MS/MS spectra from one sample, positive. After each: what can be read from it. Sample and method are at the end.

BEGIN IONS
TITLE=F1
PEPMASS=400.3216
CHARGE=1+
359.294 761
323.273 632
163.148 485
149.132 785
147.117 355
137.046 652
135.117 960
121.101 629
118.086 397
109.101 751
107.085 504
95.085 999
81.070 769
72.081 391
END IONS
Level 3: related to the [M+H]+ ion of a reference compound, CC(CCC(=O)O)C1CCC2C3CCC4CC(NCC(=O)O)CCC4(C)C3CCC12C, with -H2O2 (-34.0055 Da). Ion C26H42NO2+, neutral C26H41NO2. Treat the relationship as a lead only. tR 5.4 min.
Peak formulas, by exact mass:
m/z 81.070 C6H9+
m/z 95.085 C7H11+
m/z 107.085 C8H11+
m/z 109.101 C8H13+
m/z 121.101 C9H13+
m/z 135.117 C10H15+
m/z 147.117 C11H15+
m/z 149.132 C11H17+
m/z 163.148 C12H19+
m/z 323.273 C24H35+ loss of C2H7NO2
m/z 359.294 C24H39O2+ loss of C2H3N

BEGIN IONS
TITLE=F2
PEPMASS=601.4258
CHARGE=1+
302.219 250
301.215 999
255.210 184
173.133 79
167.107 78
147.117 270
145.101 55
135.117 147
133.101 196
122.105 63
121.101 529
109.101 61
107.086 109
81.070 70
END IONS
Composition C40H57O4+; not identified further. tR 5.6 min.
Peak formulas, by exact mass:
m/z 81.070 C6H9+
m/z 107.086 C8H11+
m/z 109.101 C8H13+
m/z 121.101 C9H13+
m/z 133.101 C10H13+
m/z 135.117 C10H15+
m/z 145.101 C11H13+
m/z 147.117 C11H15+
m/z 167.107 C10H15O2+
m/z 173.133 C13H17+
m/z 255.210 C19H27+
m/z 301.215 C20H29O2+

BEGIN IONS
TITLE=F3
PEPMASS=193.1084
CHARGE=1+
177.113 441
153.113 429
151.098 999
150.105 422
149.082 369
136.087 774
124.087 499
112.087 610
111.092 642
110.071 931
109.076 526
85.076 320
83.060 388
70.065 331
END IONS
Composition C9H13N4O+; not identified further. This ion alone may not settle the call. tR 6.0 min.
Peak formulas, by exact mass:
m/z 70.065 C4H8N+ loss of C5H5N3O
m/z 83.060 C4H7N2+ loss of C5H6N2O
m/z 85.076 C4H9N2+ loss of C5H4N2O
m/z 109.076 C6H9N2+ loss of C3H4N2O
m/z 110.071 C5H8N3+ loss of C4H5NO
m/z 111.092 C6H11N2+ loss of C3H2N2O
m/z 112.087 C5H10N3+ loss of C4H3NO
m/z 124.087 C6H10N3+ loss of C3H3NO
m/z 136.087 C7H10N3+ loss of C2H3NO
m/z 149.082 C7H9N4+ loss of C2H4O
m/z 151.098 C7H11N4+ loss of C2H2O

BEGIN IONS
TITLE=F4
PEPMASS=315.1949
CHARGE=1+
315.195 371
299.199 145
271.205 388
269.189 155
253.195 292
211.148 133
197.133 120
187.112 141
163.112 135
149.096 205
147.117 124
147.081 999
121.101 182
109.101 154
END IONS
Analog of 9-hydroxy-1,4a-dimethyl-7-propan-2-yl-2,3,4,9,10,10a-hexahydrophenanthrene-1-carboxylic acid (CC(C)c1ccc2c(c1)C(O)CC1C(C)(C(=O)O)CCCC21C); mass difference -2.0157, -H2. So [M+H]+ of C20H26O3. Treat the relationship as a lead only. tR 5.0 min.
Peak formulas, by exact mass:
m/z 109.101 C8H13+
m/z 121.101 C9H13+ loss of C11H14O3
m/z 147.081 C10H11O+ loss of C10H16O2
m/z 147.117 C11H15+ loss of C9H12O3
m/z 149.096 C10H13O+ loss of C10H14O2
m/z 163.112 C11H15O+ loss of C9H12O2
m/z 187.112 C13H15O+ loss of C7H12O2
m/z 197.133 C15H17+ loss of C5H10O3
m/z 211.148 C16H19+ loss of C4H8O3
m/z 253.195 C19H25+ loss of CH2O3
m/z 269.189 C19H25O+ loss of CH2O2
m/z 271.205 C19H27O+ loss of CO2
m/z 315.195 C20H27O3+ (precursor)

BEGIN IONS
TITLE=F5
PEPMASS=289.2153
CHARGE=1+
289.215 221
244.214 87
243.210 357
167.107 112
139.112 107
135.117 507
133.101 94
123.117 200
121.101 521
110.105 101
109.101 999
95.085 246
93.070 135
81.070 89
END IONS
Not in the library, but it fragments like 7-ethenyl-1,4a,7-trimethyl-3,4,4b,5,6,9,10,10a-octahydro-2H-phenanthrene-1-carboxylic acid (C=CC1(C)C=C2CCC3C(C)(C(=O)O)CCCC3(C)C2CC1) offset by -14.0157 = -CH2. That gives C19H28O2 ([M+H]+). Most simply one CH2 fewer (demethylated form or lower homolog), position undetermined. tR 5.6 min.
Peak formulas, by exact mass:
m/z 81.070 C6H9+
m/z 93.070 C7H9+ loss of C12H20O2
m/z 95.085 C7H11+ loss of C12H18O2
m/z 109.101 C8H13+ loss of C11H16O2
m/z 121.101 C9H13+ loss of C10H16O2
m/z 123.117 C9H15+ loss of C10H14O2
m/z 133.101 C10H13+ loss of C9H16O2
m/z 135.117 C10H15+ loss of C9H14O2
m/z 139.112 C9H15O+ loss of C10H14O
m/z 167.107 C10H15O2+ loss of C9H14
m/z 243.210 C18H27+ loss of CH2O2
m/z 289.215 C19H29O2+ (precursor)

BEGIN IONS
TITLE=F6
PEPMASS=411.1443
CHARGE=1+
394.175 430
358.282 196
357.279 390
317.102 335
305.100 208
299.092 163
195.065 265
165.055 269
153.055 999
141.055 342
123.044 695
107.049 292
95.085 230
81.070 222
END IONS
Likely formula C23H22O7 ([M+H]+, ion C23H23O7+). Likely class: Diarylheptanoids. tR 4.7 min.
Peak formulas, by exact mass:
m/z 81.070 C6H9+
m/z 95.085 C7H11+
m/z 107.049 C7H7O+
m/z 123.044 C7H7O2+
m/z 141.055 C7H9O3+
m/z 153.055 C8H9O3+
m/z 165.055 C9H9O3+
m/z 195.065 C10H11O4+
m/z 299.092 C17H15O5+ loss of C6H8O2
m/z 305.100 C16H17O6+ loss of C7H6O
m/z 317.102 C17H17O6+ loss of C6H6O

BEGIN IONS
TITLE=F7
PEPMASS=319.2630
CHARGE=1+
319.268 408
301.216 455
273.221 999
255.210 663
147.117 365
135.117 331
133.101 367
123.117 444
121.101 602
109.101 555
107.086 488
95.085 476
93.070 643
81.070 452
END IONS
Composition C21H35O2+; not identified further. tR 5.6 min.
Peak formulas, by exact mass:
m/z 81.070 C6H9+
m/z 93.070 C7H9+
m/z 95.085 C7H11+
m/z 107.086 C8H11+
m/z 109.101 C8H13+
m/z 121.101 C9H13+ loss of C12H22O2
m/z 123.117 C9H15+ loss of C12H20O2
m/z 133.101 C10H13+ loss of C11H22O2
m/z 135.117 C10H15+ loss of C11H20O2
m/z 147.117 C11H15+ loss of C10H20O2
m/z 255.210 C19H27+ loss of C2H8O2
m/z 273.221 C19H29O+ loss of C2H6O

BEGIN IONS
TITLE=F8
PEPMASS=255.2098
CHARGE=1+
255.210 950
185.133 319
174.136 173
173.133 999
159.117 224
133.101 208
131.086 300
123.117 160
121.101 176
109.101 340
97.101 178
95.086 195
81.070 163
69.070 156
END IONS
Composition C19H27+; not identified further. tR 5.6 min.
Peak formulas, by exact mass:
m/z 69.070 C5H9+ loss of C14H18
m/z 81.070 C6H9+ loss of C13H18
m/z 95.086 C7H11+ loss of C12H16
m/z 97.101 C7H13+ loss of C12H14
m/z 109.101 C8H13+ loss of C11H14
m/z 121.101 C9H13+ loss of C10H14
m/z 123.117 C9H15+ loss of C10H12
m/z 131.086 C10H11+ loss of C9H16
m/z 133.101 C10H13+ loss of C9H14
m/z 159.117 C12H15+ loss of C7H12
m/z 173.133 C13H17+ loss of C6H10
m/z 185.133 C14H17+ loss of C5H10
m/z 255.210 C19H27+ (precursor)

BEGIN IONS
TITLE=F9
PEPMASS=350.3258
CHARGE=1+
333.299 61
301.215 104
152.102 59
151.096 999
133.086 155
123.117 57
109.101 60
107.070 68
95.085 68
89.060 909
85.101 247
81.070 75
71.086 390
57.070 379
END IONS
Likely formula C19H40O4 ([M+NH4]+, ion C19H44NO4+). Likely class: Organooxygen compounds. tR 5.6 min.
Possible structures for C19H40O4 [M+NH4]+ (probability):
2-[2-(2-tridecoxyethoxy)ethoxy]ethanol, CCCCCCCCCCCCCOCCOCCOCCO (44%)
2-[2-[2-(11-methyldodecoxy)ethoxy]ethoxy]ethanol, CC(C)CCCCCCCCCCOCCOCCOCCO (4%)
none of these (52%)
Peak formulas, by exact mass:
m/z 57.070 C4H9+
m/z 71.086 C5H11+
m/z 81.070 C6H9+
m/z 85.101 C6H13+
m/z 95.085 C7H11+
m/z 107.070 C4H11O3+
m/z 109.101 C8H13+
m/z 123.117 C9H15+
m/z 151.096 C6H15O4+ loss of C13H29N
m/z 333.299 C19H41O4+ loss of NH3

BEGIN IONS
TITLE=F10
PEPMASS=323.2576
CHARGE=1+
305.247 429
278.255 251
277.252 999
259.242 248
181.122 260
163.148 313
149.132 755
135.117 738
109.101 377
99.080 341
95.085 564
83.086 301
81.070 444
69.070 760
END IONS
Likely formula C20H34O3 ([M+H]+, ion C20H35O3+). Likely class: Prenol lipids. tR 5.1 min.
Possible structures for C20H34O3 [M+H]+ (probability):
Imbricatolic Acid, C=C1CCC2C(C)(C(=O)O)CCCC2(C)C1CCC(C)CCO (13%)
none of these (87%)
Peak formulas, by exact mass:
m/z 69.070 C5H9+
m/z 81.070 C6H9+
m/z 83.086 C6H11+
m/z 95.085 C7H11+
m/z 99.080 C6H11O+
m/z 109.101 C8H13+
m/z 135.117 C10H15+ loss of C10H20O3
m/z 149.132 C11H17+ loss of C9H18O3
m/z 163.148 C12H19+ loss of C8H16O3
m/z 181.122 C11H17O2+ loss of C9H18O
m/z 259.242 C19H31+ loss of CH2O2 + H2O
m/z 277.252 C19H33O+ loss of CH2O2
m/z 305.247 C20H33O2+ loss of H2O

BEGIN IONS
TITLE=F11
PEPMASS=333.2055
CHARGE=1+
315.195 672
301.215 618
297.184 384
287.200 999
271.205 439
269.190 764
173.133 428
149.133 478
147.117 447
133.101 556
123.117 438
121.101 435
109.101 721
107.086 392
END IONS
No annotation. tR 4.9 min.

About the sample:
Species: Mus musculus
MS platform: Q-Exactive
Preparation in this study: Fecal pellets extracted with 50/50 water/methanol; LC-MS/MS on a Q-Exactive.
Setting: In chamber
Time: collection 15
Medium: high-fat diet
Genotype: LDLR knockout
Extract: 50/50 water/methanol
Dose: 8 weeks
Latitude and longitude as deposited: 32.84 N, 117.26 W
Cage: 2
Treatment: intermittent hypoxia (IHH)
Material: feces
Project: Mouse Fecal Metabolites
MassIVE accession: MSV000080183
